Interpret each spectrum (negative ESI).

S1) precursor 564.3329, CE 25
112.9845 5,
121.0256 5,
169.1763 5,
224.0690 6 C7H15NO5P-,
244.7435 4,
279.2339 100 C18H31O2-,
304.9124 7,
504.3127 57
Annotation: [M+HCOO]- of LPC 18:2, C26H50NO7P (rule-based lipid annotation). Double-bond position and branching are not determined. It comes off at 1.7 min.

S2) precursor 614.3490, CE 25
255.2320 17,
285.2605 17 C21H33-,
303.1325 20,
329.2491 94 C22H33O2-,
410.8805 23,
554.3263 100 C29H49NO7P- (loss of C2H4O2)
Annotation: Lipid: LPC 22:5 (C30H52NO7P, [M+HCOO]-). It comes off at 1.7 min.

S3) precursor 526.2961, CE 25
126.1304 3,
166.0680 3,
174.9566 7,
196.0377 16 C5H11NO5P-,
241.2171 5 C15H29O2-,
285.2599 11 C21H33-,
301.9068 6,
321.9065 4,
323.7247 3,
329.2499 100 C22H33O2-,
387.8842 3,
391.1770 3,
466.2986 5,
526.2958 31 C27H45NO7P- precursor
Annotation: Level 3: LPE 22:5 | C27H46NO7P | [M-H]-. It comes off at 1.7 min.

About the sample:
Organism: Homo sapiens
Instrument: ABI Sciex 6600 TripleTOF
Study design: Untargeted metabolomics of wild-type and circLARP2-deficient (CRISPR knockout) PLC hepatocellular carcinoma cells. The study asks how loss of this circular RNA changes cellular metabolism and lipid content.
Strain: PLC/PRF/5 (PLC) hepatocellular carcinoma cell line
Genotype: circLARP2 knockout
Material: Cultured cells
Sample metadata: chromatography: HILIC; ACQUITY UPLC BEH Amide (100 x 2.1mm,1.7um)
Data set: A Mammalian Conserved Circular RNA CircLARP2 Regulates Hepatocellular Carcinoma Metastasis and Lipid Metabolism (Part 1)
